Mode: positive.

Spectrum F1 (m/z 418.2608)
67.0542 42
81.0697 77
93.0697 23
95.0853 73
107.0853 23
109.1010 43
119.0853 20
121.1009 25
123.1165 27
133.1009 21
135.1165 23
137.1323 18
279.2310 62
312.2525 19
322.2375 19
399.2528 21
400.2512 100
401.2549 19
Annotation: C21H40NO5S+; most likely C21H39NO5S as [M+H]+. No structure assigned. Estimated probability 0.84. Retention 295 s.
Possible structures for C21H39NO5S [M+H]+ (probability): CCCCCC(O)C(CC=CCCCCCCCC(=O)O)SCC(N)C(=O)O (in silico): 0.12; none of these: 0.88
Peak formulas, by exact mass: 400.2512 C21H38NO4S+; 322.2375 C19H32NO3+; 312.2525 C18H34NO3+; 279.2310 C18H31O2+; 137.1323 C10H17+; 135.1165 C10H15+; 133.1009 C10H13+; 123.1165 C9H15+; 121.1009 C9H13+; 119.0853 C9H11+; 109.1010 C8H13+; 107.0853 C8H11+; 95.0853 C7H11+; 93.0697 C7H9+; 81.0697 C6H9+; 67.0542 C5H7+

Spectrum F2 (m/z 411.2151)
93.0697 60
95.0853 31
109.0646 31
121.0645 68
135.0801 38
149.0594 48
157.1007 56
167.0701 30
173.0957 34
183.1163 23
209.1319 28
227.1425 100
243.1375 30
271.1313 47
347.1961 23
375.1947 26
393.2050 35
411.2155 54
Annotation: Ion formula C25H31O5+; adduct and structure open. Estimated probability 1.00. Retention 298 s.
Peak formulas, by exact mass: 411.2155 precursor; 393.2050 C25H29O4+; 375.1947 C25H27O3+; 271.1313 C17H19O3+; 243.1375 C16H19O2+; 227.1425 C16H19O+; 209.1319 C16H17+; 183.1163 C14H15+; 173.0957 C12H13O+; 167.0701 C9H11O3+; 157.1007 C12H13+; 149.0594 C9H9O2+; 135.0801 C9H11O+; 121.0645 C8H9O+; 109.0646 C7H9O+; 95.0853 C7H11+; 93.0697 C7H9+

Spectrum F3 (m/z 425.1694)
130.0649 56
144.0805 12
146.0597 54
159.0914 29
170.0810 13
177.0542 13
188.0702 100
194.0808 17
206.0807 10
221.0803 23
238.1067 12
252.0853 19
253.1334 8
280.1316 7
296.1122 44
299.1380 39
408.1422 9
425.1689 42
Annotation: C23H25N2O6+; most likely C23H24N2O6 as [M+H]+. No structure assigned. Estimated probability 0.94. Retention 299 s.
Peak formulas, by exact mass: 425.1689 precursor; 408.1422 C23H22NO6+; 299.1380 C17H19N2O3+; 296.1122 C14H18NO6+; 253.1334 C16H17N2O+; 252.0853 C12H14NO5+; 238.1067 C12H16NO4+; 221.0803 C12H13O4+; 206.0807 C11H12NO3+; 194.0808 C10H12NO3+; 188.0702 C11H10NO2+; 177.0542 C10H9O3+; 170.0810 C8H12NO3+; 159.0914 C10H11N2+; 146.0597 C9H8NO+; 144.0805 C10H10N+; 130.0649 C9H8N+

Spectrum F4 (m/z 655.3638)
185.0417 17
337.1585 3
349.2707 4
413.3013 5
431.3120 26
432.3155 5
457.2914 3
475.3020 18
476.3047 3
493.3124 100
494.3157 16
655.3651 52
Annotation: C32H56NaO12+; most likely C32H56O12 as [M+Na]+. No structure assigned. Class: Prenol lipids. Estimated probability 0.94. Retention 299 s.
Peak formulas, by exact mass: 655.3651 precursor; 493.3124 C26H46NaO7+; 475.3020 C26H44NaO6+; 431.3120 C25H44NaO4+; 413.3013 C25H42NaO3+; 185.0417 C6H10NaO5+

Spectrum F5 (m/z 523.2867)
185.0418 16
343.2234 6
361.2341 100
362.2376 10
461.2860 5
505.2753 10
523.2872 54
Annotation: C26H44NaO9+; most likely C26H44O9 as [M+Na]+. No structure assigned. Estimated probability 0.99. Retention 300 s.
Possible structures for C26H44O9 [M+Na]+ (probability): CC(O)(CC(=O)O)CC(=O)OCC1=CC(O)C2(C)CCC(C(C)(C)O)C2CCC(C)(O)C(O)CC1 (in silico): 0.11; none of these: 0.89
Peak formulas, by exact mass: 523.2872 precursor; 505.2753 C26H42NaO8+; 461.2860 C25H42NaO6+; 361.2341 C20H34NaO4+; 343.2234 C20H32NaO3+; 185.0418 C6H10NaO5+

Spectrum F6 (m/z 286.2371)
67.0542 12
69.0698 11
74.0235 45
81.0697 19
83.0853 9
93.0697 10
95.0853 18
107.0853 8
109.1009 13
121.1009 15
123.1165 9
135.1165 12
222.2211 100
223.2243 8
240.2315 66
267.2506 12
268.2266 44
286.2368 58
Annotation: Ion formula C16H32NO3+; adduct and structure open. Estimated probability 1.00. Retention 300 s.
Peak formulas, by exact mass: 286.2368 precursor; 268.2266 C16H30NO2+; 240.2315 C15H30NO+; 222.2211 C15H28N+; 135.1165 C10H15+; 123.1165 C9H15+; 121.1009 C9H13+; 109.1009 C8H13+; 107.0853 C8H11+; 95.0853 C7H11+; 93.0697 C7H9+; 83.0853 C6H11+; 81.0697 C6H9+; 74.0235 C2H4NO2+; 69.0698 C5H9+; 67.0542 C5H7+

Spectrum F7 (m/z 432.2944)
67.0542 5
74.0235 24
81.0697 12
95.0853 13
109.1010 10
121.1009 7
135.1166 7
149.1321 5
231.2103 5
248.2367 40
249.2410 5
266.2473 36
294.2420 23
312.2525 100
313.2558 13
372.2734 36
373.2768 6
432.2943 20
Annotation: C22H42NO7+; most likely C22H41NO7 as [M+H]+. No structure assigned. Estimated probability 0.99. Retention 300 s.
Peak formulas, by exact mass: 432.2943 precursor; 372.2734 C20H38NO5+; 312.2525 C18H34NO3+; 294.2420 C18H32NO2+; 266.2473 C17H32NO+; 248.2367 C17H30N+; 231.2103 C17H27+; 149.1321 C11H17+; 135.1166 C10H15+; 121.1009 C9H13+; 109.1010 C8H13+; 95.0853 C7H11+; 81.0697 C6H9+; 74.0235 C2H4NO2+; 67.0542 C5H7+

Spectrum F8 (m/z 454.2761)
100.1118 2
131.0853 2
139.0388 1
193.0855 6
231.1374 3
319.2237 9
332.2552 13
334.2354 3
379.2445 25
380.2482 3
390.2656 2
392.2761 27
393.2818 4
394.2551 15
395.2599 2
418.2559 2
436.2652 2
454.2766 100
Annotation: C22H41NNaO7+; most likely C22H41NO7 as [M+Na]+. No structure assigned. Estimated probability 0.99. Retention 301 s.
Possible structures for C22H41NO7 [M+Na]+ (probability): Sphingofungin C, CCCCCCC(O)CCCCCCC=CC(OC(C)=O)C(O)C(O)C(N)C(=O)O: 0.08; 4-acetyloxy-2-amino-3,5,14-trihydroxyicos-6-enoic acid, CCCCCCC(O)CCCCCCC=CC(O)C(OC(C)=O)C(O)C(N)C(=O)O: 0.04; none of these: 0.88
Peak formulas, by exact mass: 454.2766 precursor; 436.2652 C22H39NNaO6+; 394.2551 C20H37NNaO5+; 392.2761 C21H39NNaO4+; 379.2445 C20H36NaO5+; 334.2354 C18H33NNaO3+; 332.2552 C19H35NNaO2+; 319.2237 C18H32NaO3+; 231.1374 C15H19O2+; 193.0855 C11H13O3+; 139.0388 C7H7O3+; 131.0853 C10H11+; 100.1118 C6H14N+

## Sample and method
Organism: Alternaria
Mass spectrometer: Q Exactive
This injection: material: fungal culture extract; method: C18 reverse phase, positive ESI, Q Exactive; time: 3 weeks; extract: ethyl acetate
Project: Chemical and Genetic Fungal Diversity
MassIVE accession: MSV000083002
